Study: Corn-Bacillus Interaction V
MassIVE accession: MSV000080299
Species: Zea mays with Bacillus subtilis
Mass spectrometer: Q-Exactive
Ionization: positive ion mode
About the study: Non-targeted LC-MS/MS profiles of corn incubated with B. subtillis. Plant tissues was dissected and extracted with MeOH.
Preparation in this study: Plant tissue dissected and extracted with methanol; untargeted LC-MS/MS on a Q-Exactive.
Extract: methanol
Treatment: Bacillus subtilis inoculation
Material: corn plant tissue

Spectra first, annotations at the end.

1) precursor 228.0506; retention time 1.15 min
182.0448/999 (C8H8NO4+ (CH2O2 lost)); 167.0214/782 (C7H5NO4+•); 210.0397/657 (C9H8NO5+ (H2O lost)); 150.0187/433 (C7H4NO3+ (C2H6O3 lost)); 154.0499/207 (C7H8NO3+ (C2H2O3 lost)); 106.0287/145 (C6H4NO+ (C3H6O5 lost)); 165.0420/141 (C8H7NO3+•); 108.0444/127 (C6H6NO+ (C3H4O5 lost)); 136.0395/118 (C7H6NO2+ (C2H4O4 lost)); 183.0483/110; 194.0447/96; 211.0436/92; 149.0108/86; 168.0247/81
2) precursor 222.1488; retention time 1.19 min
121.0648/999 (C8H9O+ (C5H11NO lost)); 150.0914/970 (C9H12NO+ (C4H8O lost)); 119.0492/223 (C8H7O+ (C5H13NO lost)); 178.1251/179; 155.9749/171; 163.0392/162; 200.9724/153; 182.0451/152; 177.9562/119; 151.0948/111; 222.1525/106; 154.0521/104; 91.0550/92 (C7H7+ (C6H13NO2 lost)); 113.9637/83
3) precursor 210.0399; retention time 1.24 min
182.0448/999 (C8H8NO4+ (CO lost)); 210.0397/828 (C9H8NO5+ precursor); 167.0213/499 (C7H5NO4+•); 165.0421/282 (C8H7NO3+•); 103.0753/229; 150.0186/161 (C7H4NO3+ (C2H4O2 lost)); 89.0597/124; 108.0444/122 (C6H6NO+ (C3H2O4 lost)); 183.0483/99; 136.0392/85 (C7H6NO2+ (C2H2O3 lost)); 149.0109/76; 106.0287/70 (C6H4NO+ (C3H4O4 lost)); 111.0315/69; 138.0550/63 (C7H8NO2+ (C2O3 lost))
4) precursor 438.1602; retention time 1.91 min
139.0390/999 (C7H7O3+); 239.0226/410; 147.0441/372 (C9H7O2+); 257.0331/251; 111.0441/102 (C6H7O2+); 153.0547/101 (C8H9O3+); 140.0423/98; 221.0135/75 (C3H9O11+); 305.0331/69; 323.0431/46; 177.0073/45; 177.0545/44 (C10H9O3+); 158.9967/41; 287.0270/34
5) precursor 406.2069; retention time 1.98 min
227.1279/999 (C12H19O4+ (C6H13NO5 lost)); 209.1173/934 (C12H17O3+ (C6H15NO6 lost)); 208.0606/893 (C10H10NO4+ (C8H22O5 lost)); 85.0649/691 (C5H9O+); 191.1067/671 (C12H15O2+); 85.0286/640 (C4H5O2+); 196.0607/627 (C9H10NO4+); 224.0557/525; 166.0500/468 (C8H8NO3+); 225.0590/462 (C7H13O8+ (C11H19NO lost)); 209.0640/432; 131.0856/369 (C10H11+); 194.0450/332 (C9H8NO4+); 197.0639/323
6) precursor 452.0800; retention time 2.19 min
452.0794/999 (C17H19NNaO12+ precursor); 186.0161/439 (C8H5NNaO3+); 145.0608/412; 271.0429/358; 99.0554/177; 227.0562/170 (C10H11O6+); 289.0575/139; 254.0375/138; 169.0497/137 (C8H9O4+); 272.0495/116; 287.0483/113; 269.0369/99; 169.0128/92 (C7H5O5+); 127.0012/90 (C3H4NaO4+)
7) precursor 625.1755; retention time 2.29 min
313.0703/999 (C17H13O6+); 343.0813/831 (C18H15O7+); 367.0820/728 (C20H15O7+); 445.1125/448 (C22H21O10+ (C6H12O6 lost)); 397.0935/386 (C21H17O8+); 409.0907/365; 177.0572/334; 427.1029/309 (C22H19O9+ (C6H14O7 lost)); 303.0493/267; 314.0786/262 (C17H14O6+•); 344.0913/219 (C18H16O7+•); 184.0756/187; 353.1087/170 (C13H21O11+); 368.0907/163
8) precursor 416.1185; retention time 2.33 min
177.0548/999 (C10H9O3+); 196.0605/406 (C9H10NO4+); 145.0286/307 (C9H5O2+); 178.0582/123; 181.0370/88; 137.0489/57; 153.0568/46; 87.0449/37; 117.0348/32; 166.0534/31; 163.0412/29; 224.0585/28; 146.0338/27; 89.0605/26
9) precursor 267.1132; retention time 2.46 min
267.1127/999 (C16H15N2O2+ precursor); 239.1178/142 (C15H15N2O+ (CO lost)); 221.1075/72 (C15H13N2+ (CH2O2 lost)); 81.0700/46 (C6H9+ (C10H6N2O2 lost)); 249.1068/42; 164.0726/30; 240.1253/23; 136.0635/21 (C7H8N2O+•); 234.1515/20; 123.0440/11 (C7H7O2+ (C9H8N2 lost)); 166.0515/11; 220.9076/10; 181.0868/10; 121.0658/9 (C8H9O+ (C8H6N2O lost))
10) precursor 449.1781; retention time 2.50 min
287.1249/999 (C15H20NaO4+ (C6H10O5 lost)); 449.1782/672 (C21H30NaO9+ precursor); 288.1283/203; 289.0704/101 (C13H14NaO6+ (C8H16O3 lost)); 163.0390/43 (C9H7O3+); 271.1071/32; 303.0494/26; 185.0417/22; 85.0289/20
11) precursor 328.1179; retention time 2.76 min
147.0441/999 (C9H7O2+ (C9H11NO3 lost)); 311.2322/141; 148.0475/112; 119.0493/70 (C8H7O+); 293.2216/51; 294.2051/35; 84.0452/23; 91.0551/22
12) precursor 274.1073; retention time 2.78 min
274.1070/999 (C15H16NO4+ precursor); 246.1123/840 (C14H16NO3+ (CO lost)); 201.0909/299 (C13H13O2+ (C2H3NO2 lost)); 247.1158/160; 229.0860/98 (C14H13O3+ (CH3NO lost)); 141.0698/87 (C11H9+ (C4H7NO4 lost)); 202.0941/57; 228.1024/55 (C14H14NO2+ (CH2O2 lost)); 218.0815/54 (C12H12NO3+ (C3H4O lost)); 232.9279/41; 173.0956/36 (C12H13O+ (C3H3NO3 lost)); 245.0678/30; 228.0664/28; 230.0911/25

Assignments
1 (228.0506): Ion formula C9H10NO6+; adduct and structure open. Estimated probability 0.99.
2 (222.1488): Ion formula C13H20NO2+; adduct and structure open.
3 (210.0399): Ion formula probably C9H8NO5+.
4 (438.1602): Ion formula C17H28NO12+; adduct and structure open.
5 (406.2069): Ion formula C18H32NO9+; adduct and structure open. Likely class: Fatty Acyls. Estimated probability 0.91.
6 (452.0800): C17H19NNaO12+; most likely C17H19NO12 as [M+Na]+. No structure assigned. Another ion of the same compound would help confirm this.
7 (625.1755): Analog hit: Saponarin | O=c1cc(-c2ccc(O)cc2)oc2cc(OC3OC(CO)C(O)C(O)C3O)c(C3OC(CO)C(O)C(O)C3O)c(O)c12 | [M+H]+ | delta +30.0106 | +CH2O. So [M+H]+ of C28H32O16. The formula is firmer than the structure.
8 (416.1185): Ion formula C17H22NO11+; adduct and structure open.
9 (267.1132): C16H15N2O2+; most likely C16H14N2O2 as [M+H]+. No structure assigned. Estimated probability 0.73.
10 (449.1781): C21H30NaO9+; most likely C21H30O9 as [M+Na]+. No structure assigned.
11 (328.1179): Ion formula C18H18NO5+; adduct and structure open. Estimated probability 1.00.
12 (274.1073): Ion formula C15H16NO4+; adduct and structure open.
